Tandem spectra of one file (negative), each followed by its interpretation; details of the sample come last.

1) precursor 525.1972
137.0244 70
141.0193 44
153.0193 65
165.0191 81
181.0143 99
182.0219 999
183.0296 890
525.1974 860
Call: Likely formula C25H34O12 ([M-H]-, ion C25H33O12-). (p = 1.00). CE 27.5.
Peaks: 137.0244 C7H5O3-; 141.0193 C6H5O4-; 153.0193 C7H5O4-; 165.0191 C8H5O4-; 181.0143 C8H5O5-; 182.0219 C8H6O5-•; 183.0296 C8H7O5-; 525.1974 C25H33O12- (precursor)

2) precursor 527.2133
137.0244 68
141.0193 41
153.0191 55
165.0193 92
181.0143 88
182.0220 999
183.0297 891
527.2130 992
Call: Likely formula C25H36O12 ([M-H]-, ion C25H35O12-). (p = 0.99). CE 27.5.
Peaks: 137.0244 C7H5O3-; 141.0193 C6H5O4-; 153.0191 C7H5O4-; 165.0193 C8H5O4-; 181.0143 C8H5O5-; 182.0220 C8H6O5-•; 183.0297 C8H7O5-; 527.2130 C25H35O12- (precursor)

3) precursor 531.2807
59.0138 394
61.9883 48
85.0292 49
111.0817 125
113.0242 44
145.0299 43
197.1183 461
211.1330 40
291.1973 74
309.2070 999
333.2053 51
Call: The ion is C26H43O11-. (p = 0.91). CE 27.5.
Peaks: 59.0138 C2H3O2-; 85.0292 C4H5O2-; 111.0817 C7H11O-; 113.0242 C5H5O3-; 145.0299 C9H5O2-; 197.1183 C11H17O3-; 291.1973 C18H27O3-; 309.2070 C18H29O4-

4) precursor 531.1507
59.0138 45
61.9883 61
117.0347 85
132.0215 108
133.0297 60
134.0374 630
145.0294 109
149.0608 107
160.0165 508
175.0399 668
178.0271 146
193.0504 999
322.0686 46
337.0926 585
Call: The ion is C26H27O12-. Likely class: Cinnamic acids and derivatives. (p = 1.00). CE 27.5.
Peaks: 59.0138 C2H3O2-; 117.0347 C8H5O-; 133.0297 C8H5O2-; 134.0374 C8H6O2-•; 145.0294 C9H5O2-; 149.0608 C9H9O2-; 175.0399 C10H7O3-; 178.0271 C9H6O4-•; 193.0504 C10H9O4-; 337.0926 C16H17O8-

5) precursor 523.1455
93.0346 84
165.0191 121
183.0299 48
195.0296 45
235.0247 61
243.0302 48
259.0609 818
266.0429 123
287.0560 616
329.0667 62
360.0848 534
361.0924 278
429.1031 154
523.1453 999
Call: Likely formula C24H28O13 ([M-H]-, ion C24H27O13-). (p = 0.99). CE 27.5.
Peaks: 93.0346 C6H5O-; 165.0191 C8H5O4-; 183.0299 C8H7O5-; 195.0296 C9H7O5-; 235.0247 C11H7O6-; 243.0302 C13H7O5-; 259.0609 C14H11O5-; 266.0429 C12H10O7-•; 287.0560 C15H11O6-; 329.0667 C17H13O7-; 360.0848 C18H16O8-•; 361.0924 C18H17O8-; 429.1031 C18H21O12- (loss of C6H6O); 523.1453 C24H27O13- (precursor)

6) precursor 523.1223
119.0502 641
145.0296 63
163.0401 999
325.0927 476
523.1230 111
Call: Likely formula C21H28O13 ([M+Cl]-, ion C21H28ClO13-). (p = 0.98). CE 27.5.
Peaks: 119.0502 C8H7O-; 145.0296 C9H5O2-; 163.0401 C9H7O3-; 325.0927 C15H17O8-; 523.1230 C21H28ClO13- (precursor)

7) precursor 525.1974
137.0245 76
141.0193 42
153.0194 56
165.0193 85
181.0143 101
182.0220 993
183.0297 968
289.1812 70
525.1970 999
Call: Likely formula C25H34O12 ([M-H]-, ion C25H33O12-). (p = 1.00). CE 27.5.
Peaks: 137.0245 C7H5O3-; 141.0193 C6H5O4-; 153.0194 C7H5O4-; 165.0193 C8H5O4-; 181.0143 C8H5O5-; 182.0220 C8H6O5-•; 183.0297 C8H7O5-; 289.1812 C18H25O3-; 525.1970 C25H33O12- (precursor)

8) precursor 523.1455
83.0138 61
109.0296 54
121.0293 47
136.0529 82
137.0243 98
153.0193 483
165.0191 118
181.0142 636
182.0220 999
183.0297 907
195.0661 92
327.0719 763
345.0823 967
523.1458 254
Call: Likely formula C24H28O13 ([M-H]-, ion C24H27O13-). (p = 0.98). CE 27.5.
Peaks: 83.0138 C4H3O2-; 109.0296 C6H5O2-; 121.0293 C7H5O2-; 137.0243 C7H5O3-; 153.0193 C7H5O4-; 165.0191 C8H5O4-; 181.0142 C8H5O5-; 182.0220 C8H6O5-•; 183.0297 C8H7O5-; 195.0661 C10H11O4-; 327.0719 C14H15O9-; 345.0823 C14H17O10-; 523.1458 C24H27O13- (precursor)

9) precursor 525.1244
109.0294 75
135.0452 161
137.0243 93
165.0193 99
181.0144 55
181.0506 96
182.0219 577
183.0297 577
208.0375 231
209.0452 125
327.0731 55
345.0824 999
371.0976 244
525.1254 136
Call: Likely formula C23H26O14 ([M-H]-, ion C23H25O14-). (p = 0.97). CE 27.5.
Peaks: 109.0294 C6H5O2-; 135.0452 C8H7O2-; 137.0243 C7H5O3-; 165.0193 C8H5O4-; 181.0144 C8H5O5-; 181.0506 C9H9O4-; 182.0219 C8H6O5-•; 183.0297 C8H7O5-; 208.0375 C10H8O5-•; 209.0452 C10H9O5-; 327.0731 C14H15O9-; 345.0824 C14H17O10-; 371.0976 C16H19O10-; 525.1254 C23H25O14- (precursor)

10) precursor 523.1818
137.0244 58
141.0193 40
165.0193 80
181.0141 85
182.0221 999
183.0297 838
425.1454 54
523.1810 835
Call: Likely formula C25H32O12 ([M-H]-, ion C25H31O12-). (p = 0.97). CE 27.5.
Peaks: 137.0244 C7H5O3-; 141.0193 C6H5O4-; 165.0193 C8H5O4-; 181.0141 C8H5O5-; 182.0221 C8H6O5-•; 183.0297 C8H7O5-; 425.1454 C20H25O10- (loss of C5H6O2); 523.1810 C25H31O12- (precursor)

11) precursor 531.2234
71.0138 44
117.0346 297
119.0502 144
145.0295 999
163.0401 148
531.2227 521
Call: Likely formula C28H36O10 ([M-H]-, ion C28H35O10-). (p = 0.97). CE 27.5.
Peaks: 71.0138 C3H3O2-; 117.0346 C8H5O-; 119.0502 C8H7O-; 145.0295 C9H5O2-; 163.0401 C9H7O3-; 531.2227 C28H35O10- (precursor)

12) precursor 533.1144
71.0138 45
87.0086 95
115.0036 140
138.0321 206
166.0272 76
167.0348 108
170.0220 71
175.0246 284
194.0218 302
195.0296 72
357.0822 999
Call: Best formula C21H26O16 as [M-H]-; not identified further. CE 27.5.
Peaks: 71.0138 C3H3O2-; 87.0086 C3H3O3-; 115.0036 C4H3O4-; 138.0321 C7H6O3-•; 167.0348 C8H7O4-; 175.0246 C6H7O6-; 194.0218 C9H6O5-•; 195.0296 C9H7O5-; 357.0822 C15H17O10-

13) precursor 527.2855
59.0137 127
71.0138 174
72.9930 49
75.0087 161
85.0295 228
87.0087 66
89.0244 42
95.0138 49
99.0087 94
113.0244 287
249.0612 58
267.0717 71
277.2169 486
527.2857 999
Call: Likely formula C27H44O10 ([M-H]-, ion C27H43O10-). (p = 0.99). CE 27.5.
Peaks: 59.0137 C2H3O2-; 71.0138 C3H3O2-; 72.9930 C2HO3-; 75.0087 C2H3O3-; 85.0295 C4H5O2-; 87.0087 C3H3O3-; 89.0244 C3H5O3-; 95.0138 C5H3O2-; 99.0087 C4H3O3-; 113.0244 C5H5O3-; 249.0612 C9H13O8-; 267.0717 C9H15O9-; 277.2169 C18H29O2-; 527.2857 C27H43O10- (precursor)
Ranked candidates for C27H44O10 [M-H]-: 0.15 CCC=CCC=CCC=CCCCCCCCC(=O)OCC(O)COC1OC(C(=O)O)C(O)C(O)C1O (in silico); 0.03 CCC=CCC=CCC=CCCCCCCCC(=O)OCC(CO)OC1OC(C(=O)O)C(O)C(O)C1O (in silico); 0.82 none of these

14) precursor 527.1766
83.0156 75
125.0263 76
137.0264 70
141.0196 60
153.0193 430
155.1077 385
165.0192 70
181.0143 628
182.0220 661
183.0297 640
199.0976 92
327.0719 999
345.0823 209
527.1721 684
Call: No annotation. CE 27.5.

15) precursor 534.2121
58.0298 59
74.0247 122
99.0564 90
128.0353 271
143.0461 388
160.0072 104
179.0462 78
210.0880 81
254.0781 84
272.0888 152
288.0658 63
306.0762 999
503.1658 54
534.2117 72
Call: Likely formula C22H37N3O10S ([M-H]-, ion C22H36N3O10S-). Likely class: Carboxylic acids and derivatives. (p = 0.96). CE 27.5.
Peaks: 58.0298 C2H4NO-; 74.0247 C2H4NO2-; 99.0564 C4H7N2O-; 128.0353 C5H6NO3-; 143.0461 C5H7N2O3-; 160.0072 C5H6NO3S-; 179.0462 C8H7N2O3-; 210.0880 C9H12N3O3-; 254.0781 C10H12N3O5-; 272.0888 C10H14N3O6-; 288.0658 C10H14N3O5S-; 306.0762 C10H16N3O6S-; 534.2117 C22H36N3O10S- (precursor)

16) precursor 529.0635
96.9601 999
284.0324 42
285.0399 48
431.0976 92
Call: Unassigned. CE 27.5.

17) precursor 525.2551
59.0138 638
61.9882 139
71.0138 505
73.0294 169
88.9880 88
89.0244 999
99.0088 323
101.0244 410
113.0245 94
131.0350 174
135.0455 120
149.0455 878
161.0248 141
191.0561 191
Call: The ion is C23H41O13-. Likely class: Fatty Acyls. (p = 1.00). CE 27.5.
Peaks: 59.0138 C2H3O2-; 71.0138 C3H3O2-; 73.0294 C3H5O2-; 88.9880 C2HO4-; 89.0244 C3H5O3-; 99.0088 C4H3O3-; 101.0244 C4H5O3-; 113.0245 C5H5O3-; 131.0350 C5H7O4-; 135.0455 C8H7O2-; 149.0455 C5H9O5-; 161.0248 C9H5O3-; 191.0561 C7H11O6-

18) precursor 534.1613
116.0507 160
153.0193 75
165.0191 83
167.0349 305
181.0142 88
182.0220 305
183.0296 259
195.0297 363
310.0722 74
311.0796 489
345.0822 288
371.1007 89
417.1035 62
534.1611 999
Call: Best ion formula, uncertain: C25H28NO12-. (p = 0.57). CE 27.5.
Peaks: 116.0507 C8H6N-; 153.0193 C7H5O4-; 165.0191 C8H5O4-; 167.0349 C8H7O4-; 181.0142 C8H5O5-; 182.0220 C8H6O5-•; 183.0296 C8H7O5-; 195.0297 C9H7O5-; 310.0722 C17H12NO5-; 311.0796 C17H13NO5-•; 345.0822 C14H17O10-; 371.1007 C16H19O10-; 417.1035 C17H21O12-; 534.1611 C25H28NO12- (precursor)

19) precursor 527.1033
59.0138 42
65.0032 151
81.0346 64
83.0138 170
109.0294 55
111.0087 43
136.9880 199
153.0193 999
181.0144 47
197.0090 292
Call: Best ion formula, uncertain: C22H23O15-. (p = 0.70). CE 27.5.
Peaks: 59.0138 C2H3O2-; 65.0032 C4HO-; 81.0346 C5H5O-; 83.0138 C4H3O2-; 109.0294 C6H5O2-; 111.0087 C5H3O3-; 153.0193 C7H5O4-; 181.0144 C8H5O5-; 197.0090 C8H5O6-

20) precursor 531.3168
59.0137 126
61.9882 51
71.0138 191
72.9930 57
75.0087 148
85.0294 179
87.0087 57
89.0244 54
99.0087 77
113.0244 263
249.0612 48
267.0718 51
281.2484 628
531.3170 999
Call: The ion is C27H47O10-. (p = 0.99). CE 27.5.
Peaks: 59.0137 C2H3O2-; 71.0138 C3H3O2-; 72.9930 C2HO3-; 75.0087 C2H3O3-; 85.0294 C4H5O2-; 87.0087 C3H3O3-; 89.0244 C3H5O3-; 99.0087 C4H3O3-; 113.0244 C5H5O3-; 249.0612 C9H13O8-; 267.0718 C9H15O9-; 281.2484 C18H33O2-; 531.3170 C27H47O10- (precursor)

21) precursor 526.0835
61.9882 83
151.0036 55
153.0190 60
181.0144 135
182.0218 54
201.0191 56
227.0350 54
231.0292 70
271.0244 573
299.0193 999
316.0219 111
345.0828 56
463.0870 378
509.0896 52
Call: No confident match or formula. CE 27.5.

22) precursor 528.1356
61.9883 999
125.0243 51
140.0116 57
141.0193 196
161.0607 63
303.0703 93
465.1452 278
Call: No confident match or formula. CE 27.5.

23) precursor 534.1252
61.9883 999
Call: Level 4: C24H24NO13-. CE 27.5.

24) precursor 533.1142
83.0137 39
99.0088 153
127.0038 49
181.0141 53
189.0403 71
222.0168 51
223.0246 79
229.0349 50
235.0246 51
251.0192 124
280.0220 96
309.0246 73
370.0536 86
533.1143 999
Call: Likely formula C21H26O16 ([M-H]-, ion C21H25O16-). (p = 0.97). CE 27.5.
Peaks: 83.0137 C4H3O2-; 99.0088 C4H3O3-; 127.0038 C5H3O4-; 181.0141 C8H5O5-; 189.0403 C7H9O6-; 222.0168 C10H6O6-•; 223.0246 C10H7O6-; 229.0349 C9H9O7-; 235.0246 C11H7O6-; 251.0192 C11H7O7-; 280.0220 C12H8O8-•; 309.0246 C13H9O9-; 370.0536 C15H14O11-•; 533.1143 C21H25O16- (precursor)

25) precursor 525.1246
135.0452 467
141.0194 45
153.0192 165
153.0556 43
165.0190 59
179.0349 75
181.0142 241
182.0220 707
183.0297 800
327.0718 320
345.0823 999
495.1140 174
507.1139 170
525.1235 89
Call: Likely formula C23H26O14 ([M-H]-, ion C23H25O14-). (p = 0.96). CE 27.5.
Peaks: 135.0452 C8H7O2-; 141.0194 C6H5O4-; 153.0192 C7H5O4-; 153.0556 C8H9O3-; 165.0190 C8H5O4-; 179.0349 C9H7O4-; 181.0142 C8H5O5-; 182.0220 C8H6O5-•; 183.0297 C8H7O5-; 327.0718 C14H15O9-; 345.0823 C14H17O10-; 495.1140 C22H23O13- (loss of CH2O); 507.1139 C23H23O13- (loss of H2O); 525.1235 C23H25O14- (precursor)

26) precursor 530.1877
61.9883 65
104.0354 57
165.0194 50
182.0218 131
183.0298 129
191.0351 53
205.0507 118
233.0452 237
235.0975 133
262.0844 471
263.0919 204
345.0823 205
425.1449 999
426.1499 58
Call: Likely formula C23H33NO13 ([M-H]-, ion C23H32NO13-). (p = 0.76). CE 27.5.
Peaks: 104.0354 C3H6NO3-; 165.0194 C8H5O4-; 182.0218 C8H6O5-•; 183.0298 C8H7O5-; 191.0351 C10H7O4-; 205.0507 C11H9O4-; 233.0452 C12H9O5-; 235.0975 C13H15O4-; 262.0844 C14H14O5-•; 263.0919 C14H15O5-; 345.0823 C14H17O10-; 425.1449 C20H25O10-

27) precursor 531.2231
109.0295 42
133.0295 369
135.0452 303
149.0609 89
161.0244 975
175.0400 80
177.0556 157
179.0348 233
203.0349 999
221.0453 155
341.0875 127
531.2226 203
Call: Likely formula C28H36O10 ([M-H]-, ion C28H35O10-). (p = 0.98). CE 27.5.
Peaks: 109.0295 C6H5O2-; 133.0295 C8H5O2-; 135.0452 C8H7O2-; 149.0609 C9H9O2-; 161.0244 C9H5O3-; 175.0400 C10H7O3-; 177.0556 C10H9O3-; 179.0348 C9H7O4-; 203.0349 C11H7O4-; 221.0453 C11H9O5-; 341.0875 C15H17O9-; 531.2226 C28H35O10- (precursor)

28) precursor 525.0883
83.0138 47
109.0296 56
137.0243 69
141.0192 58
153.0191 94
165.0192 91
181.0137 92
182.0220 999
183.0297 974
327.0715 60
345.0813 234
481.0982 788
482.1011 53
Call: Likely formula C22H22O15 ([M-H]-, ion C22H21O15-). (p = 0.92). CE 27.5.
Peaks: 83.0138 C4H3O2-; 109.0296 C6H5O2-; 137.0243 C7H5O3-; 141.0192 C6H5O4-; 153.0191 C7H5O4-; 165.0192 C8H5O4-; 181.0137 C8H5O5-; 182.0220 C8H6O5-•; 183.0297 C8H7O5-; 327.0715 C14H15O9-; 481.0982 C21H21O13- (loss of CO2)

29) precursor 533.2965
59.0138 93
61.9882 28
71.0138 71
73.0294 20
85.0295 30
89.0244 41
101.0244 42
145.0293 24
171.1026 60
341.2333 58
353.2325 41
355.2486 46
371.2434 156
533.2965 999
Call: The ion is C26H45O11-. (p = 0.99). CE 27.5.
Peaks: 59.0138 C2H3O2-; 71.0138 C3H3O2-; 73.0294 C3H5O2-; 85.0295 C4H5O2-; 89.0244 C3H5O3-; 101.0244 C4H5O3-; 145.0293 C9H5O2-; 171.1026 C9H15O3-; 341.2333 C19H33O5-; 353.2325 C20H33O5-; 355.2486 C20H35O5-; 371.2434 C20H35O6-; 533.2965 C26H45O11- (precursor)

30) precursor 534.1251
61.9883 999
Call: Level 4: C24H24NO13-. CE 27.5.

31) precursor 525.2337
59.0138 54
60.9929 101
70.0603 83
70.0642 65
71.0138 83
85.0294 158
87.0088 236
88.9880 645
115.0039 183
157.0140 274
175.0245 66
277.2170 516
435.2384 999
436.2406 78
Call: Level 4: C26H38O11 | [M-H]-. CE 27.5.
Peaks: 59.0138 C2H3O2-; 60.9929 CHO3-; 71.0138 C3H3O2-; 85.0294 C4H5O2-; 87.0088 C3H3O3-; 88.9880 C2HO4-; 115.0039 C4H3O4-; 157.0140 C6H5O5-; 175.0245 C6H7O6-; 277.2170 C18H29O2-; 435.2384 C24H35O7- (loss of C2H2O4)

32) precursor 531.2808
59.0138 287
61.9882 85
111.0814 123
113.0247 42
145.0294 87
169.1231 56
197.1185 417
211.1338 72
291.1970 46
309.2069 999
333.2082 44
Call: The ion is C26H43O11-. (p = 0.91). CE 27.5.
Peaks: 59.0138 C2H3O2-; 111.0814 C7H11O-; 113.0247 C5H5O3-; 145.0294 C9H5O2-; 169.1231 C10H17O2-; 197.1185 C11H17O3-; 211.1338 C12H19O3-; 291.1970 C18H27O3-; 309.2069 C18H29O4-; 333.2082 C20H29O4-

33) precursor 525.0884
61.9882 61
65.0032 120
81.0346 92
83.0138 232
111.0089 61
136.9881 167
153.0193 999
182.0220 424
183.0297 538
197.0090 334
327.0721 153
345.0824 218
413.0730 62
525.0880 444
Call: Likely formula C22H22O15 ([M-H]-, ion C22H21O15-). (p = 0.99). CE 27.5.
Peaks: 65.0032 C4HO-; 81.0346 C5H5O-; 83.0138 C4H3O2-; 111.0089 C5H3O3-; 153.0193 C7H5O4-; 182.0220 C8H6O5-•; 183.0297 C8H7O5-; 197.0090 C8H5O6-; 327.0721 C14H15O9-; 345.0824 C14H17O10-; 413.0730 C17H17O12-; 525.0880 C22H21O15- (precursor)

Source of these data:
Organism listed for the study: Pleuropterus multiflorus
Instrument: Q Exactive
Study: Reference metabolome of Pleuropterus multiflorus, several tissues, redundant spectra removed
